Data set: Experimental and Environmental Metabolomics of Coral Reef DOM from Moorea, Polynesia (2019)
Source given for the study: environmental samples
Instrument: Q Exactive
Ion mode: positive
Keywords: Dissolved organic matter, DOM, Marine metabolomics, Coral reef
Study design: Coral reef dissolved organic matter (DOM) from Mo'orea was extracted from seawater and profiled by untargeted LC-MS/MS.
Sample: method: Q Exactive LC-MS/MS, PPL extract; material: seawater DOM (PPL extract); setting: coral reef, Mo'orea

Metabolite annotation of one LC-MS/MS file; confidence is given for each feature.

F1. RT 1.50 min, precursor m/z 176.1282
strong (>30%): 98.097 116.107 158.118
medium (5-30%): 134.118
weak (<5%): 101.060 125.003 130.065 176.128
C8H18NO3+; most likely C8H17NO3 as [M+H]+. No structure assigned.
Assigned peaks: 98.097 = C6H12N+ (loss of C2H6O3); 101.060 = C5H9O2+ (loss of C3H9NO); 116.107 = C6H14NO+ (loss of C2H4O2); 134.118 = C6H16NO2+ (loss of C2H2O); 158.118 = C8H16NO2+ (loss of H2O); 176.128 = C8H18NO3+ (precursor)
Structure candidates for C8H17NO3 [M+H]+, most likely first: N,N-bis(2-hydroxypropyl)acetamide, CC(=O)N(CC(C)O)CC(C)O 0.12; something else 0.88

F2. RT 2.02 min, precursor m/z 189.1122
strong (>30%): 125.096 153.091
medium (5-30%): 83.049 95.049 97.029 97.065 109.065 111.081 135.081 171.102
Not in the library, but it fragments like Zaluzanin C, 15-hydroxy (C=C1C(=O)OC2C1CCC(=C)C1CC(O)C(CO)C12) offset by -76.0313 = -C6H4. Ion C9H17O4+, neutral C9H16O4. Treat the relationship as a lead only.
Assigned peaks: 83.049 = C5H7O+ (loss of C4H10O3); 97.029 = C5H5O2+ (loss of C4H12O2); 97.065 = C6H9O+ (loss of C3H8O3); 109.065 = C7H9O+ (loss of C2H8O3); 111.081 = C7H11O+ (loss of C2H6O3); 125.096 = C8H13O+ (loss of CH2O2 + H2O); 135.081 = C9H11O+ (loss of 3 H2O); 153.091 = C9H13O2+ (loss of 2 H2O); 171.102 = C9H15O3+ (loss of H2O)

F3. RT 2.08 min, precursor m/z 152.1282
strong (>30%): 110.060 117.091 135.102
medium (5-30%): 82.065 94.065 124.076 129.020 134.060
C6H18NO3+; most likely C6H14O3 as [M+NH4]+. No structure assigned.
Assigned peaks: 117.091 = C6H13O2+ (loss of H2O + NH3); 135.102 = C6H15O3+ (loss of NH3)
Structure candidates for C6H14O3 [M+NH4]+, most likely first: Trimethylolpropane, CCC(CO)(CO)CO 0.25; 1,1'-oxydi-2-propanol, CC(O)COCC(C)O 0.13; 3-(3-hydroxypropoxy)propan-1-ol, OCCCOCCCO 0.03; something else 0.59

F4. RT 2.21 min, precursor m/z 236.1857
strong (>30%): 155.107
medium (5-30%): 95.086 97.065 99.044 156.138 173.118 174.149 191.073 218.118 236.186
The ion is C11H26NO4+.
Assigned peaks: 95.086 = C7H11+ (loss of C4H15NO4); 97.065 = C6H9O+ (loss of C5H17NO3); 99.044 = C5H7O2+ (loss of C6H19NO2); 155.107 = C9H15O2+ (loss of C2H11NO2); 156.138 = C9H18NO+ (loss of C2H8O3); 173.118 = C9H17O3+ (loss of C2H9NO); 174.149 = C9H20NO2+ (loss of C2H6O2); 236.186 = C11H26NO4+ (precursor)

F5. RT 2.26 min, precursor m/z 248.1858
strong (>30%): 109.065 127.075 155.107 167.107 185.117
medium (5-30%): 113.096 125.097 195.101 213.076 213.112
C12H26NO4+; most likely C12H22O4 as [M+NH4]+. No structure assigned.
Assigned peaks: 109.065 = C7H9O+ (loss of C5H17NO3); 113.096 = C7H13O+ (loss of C5H13NO3); 125.097 = C8H13O+ (loss of C4H13NO3); 127.075 = C7H11O2+ (loss of C5H15NO2); 155.107 = C9H15O2+ (loss of C3H11NO2); 167.107 = C10H15O2+ (loss of C2H11NO2); 185.117 = C10H17O3+ (loss of C2H9NO)

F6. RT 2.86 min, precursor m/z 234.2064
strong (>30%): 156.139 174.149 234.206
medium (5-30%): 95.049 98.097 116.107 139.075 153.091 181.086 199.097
C12H28NO3+; most likely C12H27NO3 as [M+H]+. No structure assigned. Class: Organooxygen compounds.
Assigned peaks: 95.049 = C6H7O+ (loss of C6H21NO2); 98.097 = C6H12N+ (loss of C6H16O3); 116.107 = C6H14NO+ (loss of C6H14O2); 156.139 = C9H18NO+ (loss of C3H10O2); 174.149 = C9H20NO2+ (loss of C3H8O); 234.206 = C12H28NO3+ (precursor)

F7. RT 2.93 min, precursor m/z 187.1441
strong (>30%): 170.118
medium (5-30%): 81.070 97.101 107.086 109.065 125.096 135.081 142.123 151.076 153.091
The ion is C9H19N2O2+.
Assigned peaks: 81.070 = C6H9+ (loss of C3H10N2O2); 97.101 = C7H13+ (loss of C2H6N2O2); 107.086 = C8H11+ (loss of CH8N2O2); 109.065 = C7H9O+ (loss of C2H10N2O); 125.096 = C8H13O+ (loss of CH6N2O); 142.123 = C8H16NO+ (loss of CH3NO); 170.118 = C9H16NO2+ (loss of NH3)
Structure candidates for C9H18N2O2 [M+H]+, most likely first: nonanediamide, NC(=O)CCCCCCCC(N)=O 0.37; something else 0.63

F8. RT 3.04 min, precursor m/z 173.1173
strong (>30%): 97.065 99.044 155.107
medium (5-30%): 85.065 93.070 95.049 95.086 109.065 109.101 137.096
Level 3: related to the [M+H]+ ion of gamma-Decalactone, CCCCCCC1CCC(=O)O1, with +O -CH2 (+1.9793 Da). Formula C9H16O3, [M+H]+. The link is tentative.
Assigned peaks: 85.065 = C5H9O+ (loss of C4H8O2); 93.070 = C7H9+ (loss of C2H8O3); 95.049 = C6H7O+ (loss of C3H10O2); 95.086 = C7H11+ (loss of C2H6O3); 97.065 = C6H9O+ (loss of C3H8O2); 99.044 = C5H7O2+ (loss of C4H10O); 109.065 = C7H9O+ (loss of C2H8O2); 109.101 = C8H13+ (loss of CH2O2 + H2O); 137.096 = C9H13O+ (loss of 2 H2O); 155.107 = C9H15O2+ (loss of H2O)

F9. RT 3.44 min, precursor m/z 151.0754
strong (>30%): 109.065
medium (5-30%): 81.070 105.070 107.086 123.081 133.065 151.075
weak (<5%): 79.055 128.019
The ion is C9H11O2+.
Assigned peaks: 79.055 = C6H7+ (loss of C3H4O2); 81.070 = C6H9+ (loss of C3H2O2); 105.070 = C8H9+ (loss of CH2O2); 107.086 = C8H11+ (loss of CO2); 109.065 = C7H9O+ (loss of C2H2O); 133.065 = C9H9O+ (loss of H2O); 151.075 = C9H11O2+ (precursor)

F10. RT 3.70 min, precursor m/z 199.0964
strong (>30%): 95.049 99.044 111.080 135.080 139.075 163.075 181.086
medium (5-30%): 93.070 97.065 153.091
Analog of 7,8-dihydroxy-3,5,7-trimethyl-8,8a-dihydro-1H-isochromen-6(7H)-one (CC1=CC2=C(C)C(=O)C(C)(O)C(O)C2CO1); mass difference -26.0157, -C2H2. Formula C10H14O4, [M+H]+. Treat the relationship as a lead only.
Assigned peaks: 93.070 = C7H9+ (loss of C3H6O4); 95.049 = C6H7O+ (loss of C4H8O3); 97.065 = C6H9O+ (loss of C4H6O3); 111.080 = C7H11O+ (loss of C3H4O3); 135.080 = C9H11O+ (loss of CH2O2 + H2O); 139.075 = C8H11O2+ (loss of C2H4O2); 153.091 = C9H13O2+ (loss of CH2O2); 163.075 = C10H11O2+ (loss of 2 H2O); 181.086 = C10H13O3+ (loss of H2O)

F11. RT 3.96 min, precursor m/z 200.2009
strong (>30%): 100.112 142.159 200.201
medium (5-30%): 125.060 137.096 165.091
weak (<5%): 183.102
C12H26NO+; most likely C12H25NO as [M+H]+. No structure assigned.
Assigned peaks: 100.112 = C6H14N+ (loss of C6H12O); 142.159 = C9H20N+ (loss of C3H6O); 200.201 = C12H26NO+ (precursor)
Structure candidates for C12H25NO [M+H]+, most likely first: 4-(dibutylamino)butan-2-one, CCCCN(CCCC)CCC(C)=O 0.11; something else 0.89

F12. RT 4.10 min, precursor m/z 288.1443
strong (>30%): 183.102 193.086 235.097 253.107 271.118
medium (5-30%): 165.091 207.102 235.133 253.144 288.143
C13H22NO6+; most likely C13H18O6 as [M+NH4]+. No structure assigned.
Assigned peaks: 165.091 = C10H13O2+ (loss of C3H9NO4); 183.102 = C10H15O3+ (loss of C3H7NO3); 193.086 = C11H13O3+ (loss of C2H9NO3); 207.102 = C12H15O3+ (loss of CH7NO3); 235.097 = C13H15O4+ (loss of 2 H2O + NH3); 253.107 = C13H17O5+ (loss of H2O + NH3); 271.118 = C13H19O6+ (loss of NH3); 288.143 = C13H22NO6+ (precursor)

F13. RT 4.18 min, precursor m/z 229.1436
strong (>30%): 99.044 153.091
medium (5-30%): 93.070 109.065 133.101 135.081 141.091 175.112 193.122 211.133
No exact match. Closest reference: Alyxialactone, CC1C(O)CC2C(CO)C(=O)OCC12 ([M+H]+ 201.1121), shifted by +28.0313 (+C2H4). Formula C12H20O4, [M+H]+. The scaffold is a hypothesis.
Assigned peaks: 93.070 = C7H9+ (loss of C5H12O4); 109.065 = C7H9O+ (loss of C5H12O3); 135.081 = C9H11O+ (loss of C3H10O3); 153.091 = C9H13O2+ (loss of C3H8O2); 175.112 = C12H15O+ (loss of 3 H2O); 193.122 = C12H17O2+ (loss of 2 H2O); 211.133 = C12H19O3+ (loss of H2O)

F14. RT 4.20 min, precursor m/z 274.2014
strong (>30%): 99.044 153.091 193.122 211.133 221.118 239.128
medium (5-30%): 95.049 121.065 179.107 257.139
The ion is C14H28NO4+.
Assigned peaks: 95.049 = C6H7O+ (loss of C8H21NO3); 99.044 = C5H7O2+ (loss of C9H21NO2); 121.065 = C8H9O+ (loss of C6H19NO3); 179.107 = C11H15O2+ (loss of C3H13NO2); 193.122 = C12H17O2+ (loss of C2H11NO2); 211.133 = C12H19O3+ (loss of C2H9NO)

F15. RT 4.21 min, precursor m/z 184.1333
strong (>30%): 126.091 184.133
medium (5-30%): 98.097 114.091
C10H18NO2+; most likely C10H17NO2 as [M+H]+. No structure assigned.
Assigned peaks: 98.097 = C6H12N+ (loss of C4H6O2); 114.091 = C6H12NO+ (loss of C4H6O); 126.091 = C7H12NO+ (loss of C3H6O); 184.133 = C10H18NO2+ (precursor)
Structure candidates for C10H17NO2 [M+H]+, most likely first: 1-(3-oxobutyl)azepan-2-one, CC(=O)CCN1CCCCCC1=O 0.32; something else 0.68

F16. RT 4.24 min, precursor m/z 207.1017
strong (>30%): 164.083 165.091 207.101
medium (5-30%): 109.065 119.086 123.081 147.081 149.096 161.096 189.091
The ion is C12H15O3+.
Assigned peaks: 109.065 = C7H9O+ (loss of C5H6O2); 119.086 = C9H11+ (loss of C3H4O3); 147.081 = C10H11O+ (loss of C2H4O2); 161.096 = C11H13O+ (loss of CH2O2); 164.083 = C10H12O2+•; 165.091 = C10H13O2+ (loss of C2H2O); 189.091 = C12H13O2+ (loss of H2O); 207.101 = C12H15O3+ (precursor)

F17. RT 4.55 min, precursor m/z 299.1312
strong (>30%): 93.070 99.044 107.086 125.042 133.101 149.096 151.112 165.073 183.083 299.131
The ion is C15H23O4S+.
Assigned peaks: 93.070 = C7H9+; 99.044 = C5H7O2+; 107.086 = C8H11+ (loss of C7H12O4S); 125.042 = C7H9S+ (loss of C8H14O4); 151.112 = C10H15O+ (loss of C5H8O3S); 165.073 = C10H13S+ (loss of C5H10O4); 183.083 = C10H15OS+ (loss of C5H8O3); 299.131 = C15H23O4S+ (precursor)

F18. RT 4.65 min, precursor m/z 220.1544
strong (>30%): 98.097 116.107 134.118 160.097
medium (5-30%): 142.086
The ion is C10H22NO4+. Class: Carboxylic acids and derivatives.
Assigned peaks: 98.097 = C6H12N+ (loss of C4H10O4); 116.107 = C6H14NO+ (loss of C4H8O3); 134.118 = C6H16NO2+ (loss of C4H6O2); 142.086 = C7H12NO2+ (loss of C3H10O2); 160.097 = C7H14NO3+ (loss of C3H8O)

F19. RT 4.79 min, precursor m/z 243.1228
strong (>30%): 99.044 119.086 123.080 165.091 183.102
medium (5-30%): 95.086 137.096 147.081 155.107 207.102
C12H19O5+; most likely C12H18O5 as [M+H]+. No structure assigned.
Assigned peaks: 95.086 = C7H11+ (loss of C5H8O5); 99.044 = C5H7O2+ (loss of C7H12O3); 119.086 = C9H11+ (loss of C3H8O5); 137.096 = C9H13O+ (loss of C3H6O4); 147.081 = C10H11O+ (loss of C2H8O4); 155.107 = C9H15O2+ (loss of C3H4O3); 165.091 = C10H13O2+ (loss of C2H6O3); 183.102 = C10H15O3+ (loss of C2H4O2); 207.102 = C12H15O3+ (loss of 2 H2O)

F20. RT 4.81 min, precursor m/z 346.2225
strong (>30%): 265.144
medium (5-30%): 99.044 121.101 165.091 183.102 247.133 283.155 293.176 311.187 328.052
C17H32NO6+; most likely C17H28O6 as [M+NH4]+. No structure assigned.
Assigned peaks: 99.044 = C5H7O2+; 165.091 = C10H13O2+ (loss of C7H19NO4); 183.102 = C10H15O3+ (loss of C7H17NO3); 247.133 = C15H19O3+ (loss of C2H13NO3); 265.144 = C15H21O4+ (loss of C2H11NO2); 293.176 = C17H25O4+ (loss of 2 H2O + NH3)

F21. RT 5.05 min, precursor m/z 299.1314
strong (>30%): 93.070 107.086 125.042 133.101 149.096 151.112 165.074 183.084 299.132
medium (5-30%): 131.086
The ion is C15H23O4S+.
Assigned peaks: 93.070 = C7H9+; 107.086 = C8H11+ (loss of C7H12O4S); 125.042 = C7H9S+ (loss of C8H14O4); 131.086 = C10H11+ (loss of C5H12O4S); 151.112 = C10H15O+ (loss of C5H8O3S); 165.074 = C10H13S+ (loss of C5H10O4); 183.084 = C10H15OS+ (loss of C5H8O3); 299.132 = C15H23O4S+ (precursor)

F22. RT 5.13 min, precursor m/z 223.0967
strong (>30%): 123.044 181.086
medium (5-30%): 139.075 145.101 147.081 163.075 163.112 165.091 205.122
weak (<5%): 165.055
The ion is C12H15O4+.
Assigned peaks: 123.044 = C7H7O2+ (loss of C5H8O2); 139.075 = C8H11O2+ (loss of C4H4O2); 145.101 = C11H13+ (loss of CH2O4); 147.081 = C10H11O+ (loss of C2H4O3); 163.075 = C10H11O2+ (loss of C2H4O2); 165.055 = C9H9O3+ (loss of C3H6O); 165.091 = C10H13O2+ (loss of C2H2O2); 181.086 = C10H13O3+ (loss of C2H2O)

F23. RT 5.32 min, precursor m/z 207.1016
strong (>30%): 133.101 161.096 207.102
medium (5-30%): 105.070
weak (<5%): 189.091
The ion is C12H15O3+.
Assigned peaks: 105.070 = C8H9+ (loss of C4H6O3); 161.096 = C11H13O+ (loss of CH2O2); 189.091 = C12H13O2+ (loss of H2O); 207.102 = C12H15O3+ (precursor)

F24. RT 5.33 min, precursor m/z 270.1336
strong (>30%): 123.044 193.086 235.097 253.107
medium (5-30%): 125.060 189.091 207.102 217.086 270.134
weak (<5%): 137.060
C13H20NO5+; most likely C13H16O5 as [M+NH4]+. No structure assigned.
Assigned peaks: 123.044 = C7H7O2+ (loss of C6H13NO3); 125.060 = C7H9O2+ (loss of C6H11NO3); 137.060 = C8H9O2+ (loss of C5H11NO3); 189.091 = C12H13O2+ (loss of CH7NO3); 193.086 = C11H13O3+ (loss of C2H7NO2); 207.102 = C12H15O3+ (loss of CH5NO2); 217.086 = C13H13O3+ (loss of 2 H2O + NH3); 235.097 = C13H15O4+ (loss of H2O + NH3); 253.107 = C13H17O5+ (loss of NH3); 270.134 = C13H20NO5+ (precursor)

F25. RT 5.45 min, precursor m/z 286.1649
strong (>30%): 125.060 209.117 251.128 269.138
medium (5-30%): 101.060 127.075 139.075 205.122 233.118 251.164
C14H24NO5+; most likely C14H20O5 as [M+NH4]+. No structure assigned.
Assigned peaks: 101.060 = C5H9O2+ (loss of C9H15NO3); 125.060 = C7H9O2+ (loss of C7H15NO3); 127.075 = C7H11O2+ (loss of C7H13NO3); 139.075 = C8H11O2+ (loss of C6H13NO3); 205.122 = C13H17O2+ (loss of CH7NO3); 209.117 = C12H17O3+ (loss of C2H7NO2); 233.118 = C14H17O3+ (loss of 2 H2O + NH3); 251.128 = C14H19O4+ (loss of H2O + NH3); 269.138 = C14H21O5+ (loss of NH3)
Structure candidates for C14H20O5 [M+NH4]+, most likely first: CC1(C2CCC(C3(C)CCC(=O)O3)O2)CCC(=O)O1 0.47; something else 0.53

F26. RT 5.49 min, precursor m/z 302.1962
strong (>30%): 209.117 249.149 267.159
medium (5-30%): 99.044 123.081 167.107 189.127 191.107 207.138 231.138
Level 3: related to the [M+NH4]+ ion of Cyperanic acid, C=C(C(=O)O)C1CCC2(C)CCC(O)C2(C(C)=O)C1, with +H2O (+18.0106 Da). Ion formula C15H28NO5+. The formula is firmer than the structure.
Assigned peaks: 189.127 = C13H17O+ (loss of C2H11NO4); 191.107 = C12H15O2+ (loss of C3H13NO3); 207.138 = C13H19O2+ (loss of C2H9NO3); 209.117 = C12H17O3+ (loss of C3H11NO2); 231.138 = C15H19O2+ (loss of H9NO3); 249.149 = C15H21O3+ (loss of 2 H2O + NH3); 267.159 = C15H23O4+ (loss of H2O + NH3)

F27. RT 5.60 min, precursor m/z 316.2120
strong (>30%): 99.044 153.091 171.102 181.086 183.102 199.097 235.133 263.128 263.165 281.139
C16H30NO5+; most likely C16H26O5 as [M+NH4]+. No structure assigned.
Assigned peaks: 99.044 = C5H7O2+; 153.091 = C9H13O2+ (loss of C7H17NO3); 171.102 = C9H15O3+ (loss of C7H15NO2); 183.102 = C10H15O3+ (loss of C6H15NO2); 199.097 = C10H15O4+ (loss of C6H15NO); 235.133 = C14H19O3+ (loss of C2H11NO2); 263.165 = C16H23O3+ (loss of 2 H2O + NH3)

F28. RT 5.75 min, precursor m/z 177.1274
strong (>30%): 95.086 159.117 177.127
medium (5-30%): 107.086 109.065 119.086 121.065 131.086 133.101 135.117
The ion is C12H17O+.
Assigned peaks: 95.086 = C7H11+ (loss of C5H6O); 107.086 = C8H11+ (loss of C4H6O); 109.065 = C7H9O+ (loss of C5H8); 119.086 = C9H11+ (loss of C3H6O); 121.065 = C8H9O+ (loss of C4H8); 131.086 = C10H11+ (loss of C2H6O); 135.117 = C10H15+ (loss of C2H2O); 159.117 = C12H15+ (loss of H2O); 177.127 = C12H17O+ (precursor)

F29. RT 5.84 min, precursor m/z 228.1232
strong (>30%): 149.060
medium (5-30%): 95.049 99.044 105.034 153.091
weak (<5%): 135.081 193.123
The ion is C11H18NO4+. Class: Benzene and substituted derivatives.
Assigned peaks: 95.049 = C6H7O+ (loss of C5H11NO3); 99.044 = C5H7O2+ (loss of C6H11NO2); 105.034 = C7H5O+ (loss of C4H13NO3); 135.081 = C9H11O+ (loss of C2H7NO3); 149.060 = C9H9O2+ (loss of C2H9NO2); 153.091 = C9H13O2+ (loss of C2H5NO2)

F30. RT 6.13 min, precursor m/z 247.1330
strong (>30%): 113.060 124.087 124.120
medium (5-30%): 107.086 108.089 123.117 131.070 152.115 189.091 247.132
The ion is C15H19O3+.
Assigned peaks: 107.086 = C8H11+ (loss of C7H8O3); 113.060 = C6H9O2+ (loss of C9H10O); 123.117 = C9H15+ (loss of C6H4O3); 131.070 = C6H11O3+ (loss of C9H8); 189.091 = C12H13O2+ (loss of C3H6O); 247.132 = C15H19O3+ (precursor)
